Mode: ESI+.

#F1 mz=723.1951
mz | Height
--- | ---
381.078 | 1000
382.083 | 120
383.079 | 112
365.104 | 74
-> Level 4: C23H39N4O20P | [M+H]+. Observed at 17 s.

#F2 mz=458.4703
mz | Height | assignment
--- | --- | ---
366.410 | 1000 | C25H52N+ (C7H8 lost)
212.236 | 741 | C14H30N+
458.473 | 520 | precursor
135.116 | 248 | C10H15+
109.101 | 242 | C8H13+
367.413 | 202 | 
309.275 | 144 | 
213.241 | 116 | 
95.085 | 112 | C7H11+
107.084 | 106 | 
-> The ion is C32H60N+. Class: Benzene and substituted derivatives. Estimated probability 0.95. Observed at 568 s.
Candidates for C32H60N [M]+, with the chance of each: benzyl-didodecyl-methylazanium, CCCCCCCCCCCC[N+](C)(CCCCCCCCCCCC)Cc1ccccc1, p=0.30 | not listed, p=0.70

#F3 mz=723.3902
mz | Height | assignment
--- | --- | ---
723.391 | 1000 | precursor
667.331 | 149 | C37H44FN8OS+ (C4H8 lost)
611.272 | 58 | C33H36FN8OS+
337.108 | 39 | C21H13N4O+
668.334 | 35 | 
521.268 | 33 | 
423.202 | 31 | 
721.482 | 29 | 
669.328 | 27 | 
283.260 | 25 | C14H31N6+
-> Ion C41H52FN8OS+; neutral C41H51FN8OS, RDBE 20; structure open. Observed at 587 s.

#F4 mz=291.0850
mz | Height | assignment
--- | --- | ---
123.044 | 1000 | C7H7O2+
139.039 | 865 | C7H7O3+
147.044 | 352 | C9H7O2+
161.057 | 125 | 
119.051 | 111 | 
140.043 | 109 | 
111.044 | 93 | C6H7O2+
143.049 | 89 | C10H7O+
115.055 | 80 | 
105.035 | 75 | 
-> Formula C15H14O6, ion [M+H]+. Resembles epicatechin (c1c(O)cc2c(c1O)CC(O)C(c1ccc(O)c(O)c1)O2) but not peak for peak; possibly an isomer. Ambiguous: 3`,4,4`,5,7-Pentahydroxyflavan (Oc1cc(O)c2c(c1)OC(c1ccc(O)c(O)c1)CC2O) fits too. Compound class: Flavonoids. Observed at 184 s.

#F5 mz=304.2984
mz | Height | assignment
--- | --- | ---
212.236 | 1000 | C14H30N+ (C7H8 lost)
91.053 | 756 | C7H7+
304.299 | 241 | precursor
215.022 | 162 | 
92.056 | 142 | 
91.079 | 118 | 
147.081 | 110 | 
274.903 | 108 | 
118.042 | 107 | 
143.091 | 102 | 
-> The ion is C21H38N+. Class: Benzene and substituted derivatives. Estimated probability 0.99. Observed at 403 s.

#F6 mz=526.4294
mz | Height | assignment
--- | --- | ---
133.086 | 1000 | 
89.059 | 545 | 
177.110 | 365 | 
327.201 | 194 | C14H31O8+
239.149 | 122 | C10H23O6+
509.396 | 71 | 
90.065 | 65 | 
183.209 | 60 | C13H27+
111.115 | 57 | 
227.234 | 56 | 
-> C27H60NO8+; most likely C27H56O8 as [M+NH4]+. No structure assigned. Class: Organooxygen compounds. Estimated probability 0.94. Observed at 456 s.
Candidates for C27H56O8 [M+NH4]+, with the chance of each: CCCCCCCCCCCCCOCCOCCOCCOCCOCCOCCOCCO, p=0.19 | CCCCCCCCCCCC(C)OCCOCCOCCOCCOCCOCCOCCO (in silico), p=0.10 | not listed, p=0.71

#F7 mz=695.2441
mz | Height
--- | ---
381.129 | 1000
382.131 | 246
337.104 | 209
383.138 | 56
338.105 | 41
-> Level 4: C27H43N4O15S+. Observed at 372 s.

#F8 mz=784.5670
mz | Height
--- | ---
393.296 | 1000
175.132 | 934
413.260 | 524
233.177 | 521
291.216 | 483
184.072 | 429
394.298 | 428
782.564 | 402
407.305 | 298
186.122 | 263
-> Unknown. Observed at 583 s.

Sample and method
Species: Homo sapiens
Mass spectrometer: maXis
Study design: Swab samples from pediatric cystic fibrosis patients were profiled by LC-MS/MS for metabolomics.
Method: maXis LC-MS/MS
Clinical group: pediatric cystic fibrosis
Dataset: Pediatric CF samples
MassIVE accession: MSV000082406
